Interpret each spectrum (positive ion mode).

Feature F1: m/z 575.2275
103.054  9% "C8H7+"
107.049  71% "C7H7O+"
121.065  7% "C8H9O+"
123.044  7% "C7H7O2+"
131.049  20% "C9H7O+"
137.060  100% "C8H9O2+"
149.060  10% "C9H9O2+"
153.055  9% "C8H9O3+"
165.055  8% "C9H9O3+"
177.054  11% "C10H9O3+"
187.075  7% "C12H11O2+"
269.080  13% "C16H13O4+"
301.106  65% "C17H17O5+"
407.148  30% "C24H23O6+"
Annotation: Ion C33H35O9+, likely [M+H]+ of C33H34O9; structure open. Estimated probability 0.93. CE 27.5.

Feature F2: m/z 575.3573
55.055  68% "C4H7+"
67.055  73% "C5H7+"
69.071  36% "C5H9+"
79.055  85% "C6H7+"
81.070  97% "C6H9+"
91.054  60% "C7H7+"
93.070  79% "C7H9+"
95.050  75% "C6H7O+"
95.086  38% "C7H11+"
105.070  51% "C8H9+"
107.086  59% "C8H11+"
119.085  53% "C9H11+"
163.112  43% "C11H15O+"
575.355  100% "C33H51O8+ (precursor)"
Annotation: The ion is C33H51O8+. Estimated probability 0.93. CE 27.5.

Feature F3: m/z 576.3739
67.055  35% "C5H7+"
79.055  44% "C6H7+"
81.034  100% "C5H5O+"
81.070  48% "C6H9+"
85.029  34% "C4H5O2+"
91.055  65% "C7H7+"
95.050  52% "C6H7O+"
105.070  37% "C8H9+"
119.086  36% "C9H11+"
193.122  34% "C12H17O2+"
267.159  56% "C15H23O4+"
459.273  38% "C27H39O6+"
477.284  31% "C27H41O7+ loss of C2H13NO3"
495.293  56%
Annotation: Ion C29H54NO10+, likely [M+NH4]+ of C29H50O10; structure open. Estimated probability 0.95. CE 27.5.

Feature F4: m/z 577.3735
55.055  33% "C4H7+"
67.055  51% "C5H7+"
79.055  46% "C6H7+"
81.034  46% "C5H5O+"
81.070  100% "C6H9+"
91.055  60% "C7H7+"
93.070  39% "C7H9+"
95.049  32% "C6H7O+"
95.086  31% "C7H11+"
105.070  54% "C8H9+"
107.086  28% "C8H11+"
119.085  38% "C9H11+"
275.200  28% "C18H27O2+"
559.360  24%
Annotation: The ion is C33H53O8+. Estimated probability 0.96. CE 27.5.

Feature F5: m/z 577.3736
55.055  72% "C4H7+"
67.055  69% "C5H7+"
79.055  83% "C6H7+"
81.034  86% "C5H5O+"
81.070  71% "C6H9+"
83.086  49% "C6H11+"
91.055  67% "C7H7+"
93.070  64% "C7H9+"
95.049  90% "C6H7O+"
105.070  60% "C8H9+"
107.086  48% "C8H11+"
119.086  45% "C9H11+"
559.363  50% "C33H51O7+ loss of H2O"
577.373  100% "C33H53O8+ (precursor)"
Annotation: The ion is C33H53O8+. Estimated probability 0.96. CE 27.5.

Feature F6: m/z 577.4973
67.055  40% "C5H7+"
79.055  34% "C6H7+"
81.070  100% "C6H9+"
91.055  32% "C7H7+"
93.070  88% "C7H9+"
95.086  90% "C7H11+"
105.070  63% "C8H9+"
107.086  73% "C8H11+"
109.102  71% "C8H13+"
119.086  44% "C9H11+"
121.101  62% "C9H13+"
123.117  29% "C9H15+"
133.101  28% "C10H13+"
135.117  32% "C10H15+"
Annotation: Ion formula probably C40H65O2+. Estimated probability 0.74. CE 27.5.

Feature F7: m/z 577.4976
67.055  40% "C5H7+"
69.071  37% "C5H9+"
79.055  35% "C6H7+"
81.070  100% "C6H9+"
91.055  33% "C7H7+"
93.070  72% "C7H9+"
95.086  85% "C7H11+"
105.070  52% "C8H9+"
107.086  71% "C8H11+"
109.101  64% "C8H13+"
119.086  51% "C9H11+"
121.101  49% "C9H13+"
133.101  26% "C10H13+"
135.117  28% "C10H15+"
Annotation: Ion formula probably C40H65O2+. Estimated probability 0.74. CE 27.5.

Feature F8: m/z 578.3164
55.055  15% "C4H7+"
67.055  14% "C5H7+"
69.070  18% "C5H9+"
79.055  18% "C6H7+"
81.070  31% "C6H9+"
91.055  15% "C7H7+"
93.070  16% "C7H9+"
107.049  20% "C7H7O+"
135.080  15% "C9H11O+"
137.059  22% "C8H9O2+"
138.063  15%
193.122  17% "C12H17O2+"
289.179  17%
381.226  100% "C21H33O6+"
Annotation: Ion C27H48NO12+, likely [M+NH4]+ of C27H44O12; structure open. Estimated probability 0.98. CE 27.5.

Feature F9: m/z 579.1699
55.055  4% "C4H7+"
57.034  12% "C3H5O+"
69.034  5%
71.050  60% "C4H7O+"
73.029  10% "C3H5O2+"
83.050  15% "C5H7O+"
85.029  66% "C4H5O2+"
111.044  9% "C6H7O2+"
117.055  4%
121.028  4% "C7H5O2+"
129.055  13%
153.018  5% "C7H5O4+"
163.060  5%
287.054  100% "C15H11O6+"
Annotation: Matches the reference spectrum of Kaempferitrin. Formula C27H30O14, ion [M+H]+, structure CC1OC(Oc2cc(O)c3c(=O)c(OC4OC(C)C(O)C(O)C4O)c(-c4ccc(O)cc4)oc3c2)C(O)C(O)C1O. No standard was run, so an isomer is possible. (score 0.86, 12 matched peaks). CE 27.5.

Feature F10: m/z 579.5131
55.055  30% "C4H7+"
67.055  34% "C5H7+"
69.070  44% "C5H9+"
79.055  30% "C6H7+"
81.070  100% "C6H9+"
93.070  56% "C7H9+"
95.086  82% "C7H11+"
105.070  56% "C8H9+"
107.086  59% "C8H11+"
109.101  55% "C8H13+"
119.086  40% "C9H11+"
121.101  51% "C9H13+"
123.117  33% "C9H15+"
561.499  36%
Annotation: Ion C40H67O2+; neutral C40H66O2, RDBE 8; structure open. CE 27.5.

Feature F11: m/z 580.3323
55.055  28% "C4H7+"
67.055  32% "C5H7+"
79.055  33% "C6H7+"
81.070  59% "C6H9+"
83.086  20% "C6H11+"
93.070  25% "C7H9+"
97.101  28% "C7H13+"
107.086  22% "C8H11+"
123.080  26% "C8H11O+"
125.096  27% "C8H13O+"
273.184  22% "C18H25O2+"
291.195  39% "C18H27O3+"
365.232  50%
383.242  100% "C21H35O6+"
Annotation: Ion C27H50NO12+, likely [M+NH4]+ of C27H46O12; structure open. Estimated probability 0.99. CE 27.5.

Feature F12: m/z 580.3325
60.045  100% "C2H6NO+"
67.055  12% "C5H7+"
69.034  15% "C4H5O+"
81.034  12% "C5H5O+"
81.070  16% "C6H9+"
85.029  25% "C4H5O2+"
95.086  10% "C7H11+"
109.029  10% "C6H5O2+"
127.039  13% "C6H7O3+"
278.247  9% "C18H32NO+"
296.258  9% "C18H34NO2+"
314.268  15% "C18H36NO3+"
332.279  32% "C18H38NO4+"
580.332  68% "C27H50NO12+ (precursor)"
Annotation: Ion C27H50NO12+, likely [M+H]+ of C27H49NO12; structure open. Estimated probability 0.98. CE 27.5.

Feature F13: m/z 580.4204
55.055  38% "C4H7+"
67.055  100% "C5H7+"
79.055  79% "C6H7+"
81.034  68% "C5H5O+"
81.070  91% "C6H9+"
91.055  67% "C7H7+"
93.070  72% "C7H9+"
95.049  39% "C6H7O+"
95.086  60% "C7H11+"
105.070  45% "C8H9+"
211.133  38% "C12H19O3+"
285.169  42% "C15H25O5+"
335.258  83% "C21H35O3+"
545.383  69% "C33H53O6+ loss of H2O + NH3"
Annotation: Ion C33H58NO7+, likely [M+NH4]+ of C33H54O7; structure open. Estimated probability 0.99. CE 27.5.

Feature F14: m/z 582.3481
67.055  99% "C5H7+"
69.071  39% "C5H9+"
79.055  45% "C6H7+"
81.070  100% "C6H9+"
91.055  38% "C7H7+"
93.070  56% "C7H9+"
95.086  35% "C7H11+"
105.070  38% "C8H9+"
107.086  46% "C8H11+"
109.101  91% "C8H13+"
229.143  69% "C12H21O4+"
269.174  75% "C15H25O4+"
349.236  67%
367.247  59%
Annotation: Ion C27H52NO12+, likely [M+NH4]+ of C27H48O12; structure open. Estimated probability 0.95. CE 27.5.

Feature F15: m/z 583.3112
55.055  42% "C4H7+"
67.055  94% "C5H7+"
79.055  37% "C6H7+"
81.034  100% "C5H5O+"
81.070  47% "C6H9+"
83.050  27% "C5H7O+"
85.029  35% "C4H5O2+"
91.054  51% "C7H7+"
93.070  29% "C7H9+"
95.050  34% "C6H7O+"
95.086  26% "C7H11+"
109.101  68% "C8H13+"
119.086  23% "C9H11+"
583.312  78% "C30H47O11+ (precursor)"
Annotation: The ion is C30H47O11+. Estimated probability 0.99. CE 27.5.

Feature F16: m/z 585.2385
57.071  9% "C4H9+"
61.029  6% "C2H5O2+"
67.055  13% "C5H7+"
69.034  10% "C4H5O+"
85.029  55% "C4H5O2+"
85.065  9% "C5H9O+"
95.050  28% "C6H7O+"
97.029  18% "C5H5O2+"
109.029  5% "C6H5O2+"
113.060  51% "C6H9O2+"
127.039  12% "C6H7O3+"
131.070  100% "C6H11O3+"
145.049  14% "C6H9O4+"
293.123  8% "C12H21O8+"
Annotation: The ion is C24H41O16+. Estimated probability 0.98. CE 27.5.

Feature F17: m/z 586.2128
61.029  5% "C2H5O2+"
69.034  10% "C4H5O+"
81.034  4%
85.029  54% "C4H5O2+"
91.055  100% "C7H7+"
97.029  13% "C5H5O2+"
109.029  4% "C6H5O2+"
127.039  12% "C6H7O3+"
145.049  16% "C6H9O4+"
163.060  5% "C6H11O5+"
245.080  4%
Annotation: Ion C26H36NO14+, likely [M+NH4]+ of C26H32O14; structure open. Estimated probability 0.99. CE 27.5.

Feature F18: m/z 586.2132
85.029  10% "C4H5O2+"
91.055  100% "C7H7+"
97.029  3%
245.080  3%
Annotation: Ion C26H36NO14+, likely [M+NH4]+ of C26H32O14; structure open. Estimated probability 0.97. CE 27.5.

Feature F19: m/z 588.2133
57.034  4%
71.050  19% "C4H7O+"
83.050  11% "C5H7O+"
85.029  100% "C4H5O2+"
95.013  4% "C5H3O2+"
111.044  4% "C6H7O2+"
127.039  11% "C6H7O3+"
129.054  4%
141.018  27% "C6H5O4+"
183.028  3%
201.039  11% "C8H9O6+"
261.060  26% "C10H13O8+"
311.076  5% "C14H15O8+"
Annotation: The ion is C22H38NO17+. Estimated probability 0.99. CE 27.5.

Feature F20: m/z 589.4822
57.071  75% "C4H9+"
67.055  68% "C5H7+"
71.086  55% "C5H11+"
79.055  52% "C6H7+"
81.070  74% "C6H9+"
91.055  67% "C7H7+"
93.070  66% "C7H9+"
95.086  72% "C7H11+"
105.070  75% "C8H9+"
119.086  66% "C9H11+"
133.101  61% "C10H13+"
147.117  50% "C11H15+"
259.205  72% "C18H27O+"
313.273  100% "C19H37O3+"
Annotation: Level 4: C37H65O5+. CE 27.5.

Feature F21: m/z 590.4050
55.055  35% "C4H7+"
67.055  68% "C5H7+"
69.071  39% "C5H9+"
79.055  66% "C6H7+"
81.070  100% "C6H9+"
91.055  79% "C7H7+"
93.070  80% "C7H9+"
95.086  58% "C7H11+"
105.070  100% "C8H9+"
107.086  53% "C8H11+"
119.086  67% "C9H11+"
133.101  51% "C10H13+"
275.200  47% "C18H27O2+"
555.367  63% "C34H51O6+ loss of H2O + NH3"
Annotation: Ion C34H56NO7+, likely [M+NH4]+ of C34H52O7; structure open. Estimated probability 0.98. CE 27.5.

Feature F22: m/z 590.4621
57.034  26% "C3H5O+"
57.071  44% "C4H9+"
67.055  25% "C5H7+"
71.086  38% "C5H11+"
81.034  100% "C5H5O+"
81.070  34% "C6H9+"
83.086  26% "C6H11+"
91.055  23% "C7H7+"
95.049  27% "C6H7O+"
95.086  31% "C7H11+"
193.122  28% "C12H17O2+"
267.158  95% "C15H23O4+"
313.273  92% "C19H37O3+"
505.388  81% "C31H53O5+ loss of CH11NO3"
Annotation: Ion C32H64NO8+, likely [M+NH4]+ of C32H60O8; structure open. Estimated probability 0.93. CE 27.5.

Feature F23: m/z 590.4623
57.034  24% "C3H5O+"
57.071  44% "C4H9+"
67.055  22% "C5H7+"
71.086  34% "C5H11+"
81.034  98% "C5H5O+"
81.070  24% "C6H9+"
83.086  26% "C6H11+"
85.102  21% "C6H13+"
95.049  24% "C6H7O+"
95.086  24% "C7H11+"
193.122  30% "C12H17O2+"
267.159  98% "C15H23O4+"
313.273  100% "C19H37O3+"
505.388  84% "C31H53O5+ loss of CH11NO3"
Annotation: Ion C32H64NO8+, likely [M+NH4]+ of C32H60O8; structure open. Estimated probability 0.93. CE 27.5.

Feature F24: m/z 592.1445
123.044  73% "C7H7O2+"
139.039  8% "C7H7O3+"
163.039  12% "C9H7O3+"
171.043  9% "C11H7O2+"
175.039  8% "C10H7O3+"
179.034  8% "C9H7O4+"
189.054  8%
199.039  11% "C12H7O3+"
203.034  15% "C11H7O4+"
217.049  13% "C12H9O4+"
241.049  8% "C14H9O4+"
245.044  100% "C13H9O5+"
287.054  8%
407.075  20% "C22H15O8+"
Annotation: Ion C30H26NO12+, likely [M+NH4]+ of C30H22O12; structure open. Estimated probability 0.98. CE 27.5.

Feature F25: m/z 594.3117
81.070  57% "C6H9+"
85.029  32% "C4H5O2+"
93.070  61% "C7H9+"
95.086  69% "C7H11+"
105.070  59% "C8H9+"
107.086  71% "C8H11+"
109.102  36% "C8H13+"
119.086  61% "C9H11+"
121.101  28% "C9H13+"
133.101  76% "C10H13+"
135.116  38% "C10H15+"
147.117  50% "C11H15+"
189.163  100% "C14H21+"
235.169  32% "C15H23O2+"
Annotation: Ion C27H48NO13+, likely [M+NH4]+ of C27H44O13; structure open. Estimated probability 1.00. CE 27.5.

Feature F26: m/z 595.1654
85.029  16% "C4H5O2+"
121.028  24% "C7H5O2+"
151.039  100% "C8H7O3+"
271.096  53% "C16H15O4+"
295.060  56% "C17H11O5+"
307.059  32% "C18H11O5+"
321.075  17% "C19H13O5+"
325.070  56% "C18H13O6+"
337.070  34% "C19H13O6+"
349.070  19%
379.080  29%
391.080  17%
409.091  16%
457.112  37% "C23H21O10+"
Annotation: The ion is C27H31O15+. Class: Flavonoids. Estimated probability 1.00. CE 27.5.

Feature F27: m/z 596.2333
57.034  8% "C3H5O+"
61.029  11% "C2H5O2+"
69.034  20% "C4H5O+"
71.050  4%
81.034  9% "C5H5O+"
85.029  100% "C4H5O2+"
97.029  29% "C5H5O2+"
107.049  76% "C7H7O+"
109.029  10% "C6H5O2+"
127.039  19% "C6H7O3+"
145.049  29% "C6H9O4+"
149.060  8% "C9H9O2+"
163.060  8% "C6H11O5+"
255.101  17% "C16H15O3+"
Annotation: Ion C28H38NO13+, likely [M+NH4]+ of C28H34O13; structure open. Estimated probability 0.98. CE 27.5.

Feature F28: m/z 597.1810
57.034  7% "C3H5O+"
69.034  5% "C4H5O+"
71.050  30% "C4H7O+"
72.053  4%
85.029  40% "C4H5O2+"
86.032  5%
121.028  5% "C7H5O2+"
129.055  5% "C6H9O3+"
153.018  8% "C7H5O4+"
165.018  4%
287.054  100% "C15H11O6+"
288.058  99%
289.060  51%
Annotation: The ion is C27H33O15+. Estimated probability 0.99. CE 27.5.

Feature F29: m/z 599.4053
122.036  5%
137.060  100% "C8H9O2+"
281.081  4%
306.206  3%
Annotation: The ion is C35H55N2O6+. Estimated probability 0.97. CE 27.5.

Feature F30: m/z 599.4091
81.070  23% "C6H9+"
91.055  27% "C7H7+"
93.070  30% "C7H9+"
105.070  44% "C8H9+"
107.086  31% "C8H11+"
119.086  38% "C9H11+"
121.101  27% "C9H13+"
133.101  27% "C10H13+"
143.085  30% "C11H11+"
145.101  28% "C11H13+"
157.101  31% "C12H13+"
233.153  34% "C15H21O2+"
507.345  64% "C33H47O4+ loss of C7H8"
599.408  100% "C40H55O4+ (precursor)"
Annotation: The ion is C40H55O4+. Estimated probability 0.96. CE 27.5.

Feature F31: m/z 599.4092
81.070  19% "C6H9+"
93.070  30% "C7H9+"
95.086  21% "C7H11+"
105.070  40% "C8H9+"
119.086  40% "C9H11+"
123.081  21% "C8H11O+"
137.096  20% "C9H13O+"
145.101  23% "C11H13+"
147.080  39% "C10H11O+"
157.101  25% "C12H13+"
165.091  64% "C10H13O2+"
203.143  20% "C14H19O+"
221.153  87% "C14H21O2+"
599.409  100% "C40H55O4+ (precursor)"
Annotation: The ion is C40H55O4+. Estimated probability 0.96. CE 27.5.

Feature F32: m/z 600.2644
85.029  3%
129.070  7% "C10H9+"
131.085  8% "C10H11+"
144.057  3%
157.065  4%
159.080  18% "C11H11O+"
161.096  4%
171.081  3%
187.075  10% "C12H11O2+"
189.091  6% "C12H13O2+"
204.078  8%
231.101  5%
249.111  100% "C14H17O4+"
267.122  4% "C14H19O5+"
Annotation: Ion C28H42NO13+, likely [M+NH4]+ of C28H38O13; structure open. Class: Lignan glycosides. Estimated probability 1.00. CE 27.5.
Structure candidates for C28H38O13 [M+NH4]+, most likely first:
- Lyoniresinol 9'-glucoside, COc1cc(C2c3c(cc(OC)c(O)c3OC)CC(CO)C2COC2OC(CO)C(O)C(O)C2O)cc(OC)c1O: 0.26
- Lyoniresinol 9-glucoside, COc1cc(C2c3c(cc(OC)c(O)c3OC)CC(COC3OC(CO)C(O)C(O)C3O)C2CO)cc(OC)c1O: 0.07
- other: 0.67

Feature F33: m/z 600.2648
85.029  8% "C4H5O2+"
129.070  9% "C10H9+"
131.085  10% "C10H11+"
144.057  4%
157.064  4%
159.080  17% "C11H11O+"
161.096  4%
167.070  4%
170.072  4%
187.075  14% "C12H11O2+"
189.091  5% "C12H13O2+"
204.078  9%
231.101  4% "C14H15O3+"
249.112  100% "C14H17O4+"
Annotation: Ion C28H42NO13+, likely [M+NH4]+ of C28H38O13; structure open. Class: Lignan glycosides. Estimated probability 1.00. CE 27.5.
Structure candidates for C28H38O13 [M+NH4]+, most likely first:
- Lyoniresinol 9'-glucoside, COc1cc(C2c3c(cc(OC)c(O)c3OC)CC(CO)C2COC2OC(CO)C(O)C(O)C2O)cc(OC)c1O: 0.26
- Lyoniresinol 9-glucoside, COc1cc(C2c3c(cc(OC)c(O)c3OC)CC(COC3OC(CO)C(O)C(O)C3O)C2CO)cc(OC)c1O: 0.07
- other: 0.67

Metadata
Source given for the study: Cercis glabra
MS platform: Q Exactive
Dataset: Reference metabolome of Cercis glabra, several tissues, redundant spectra removed
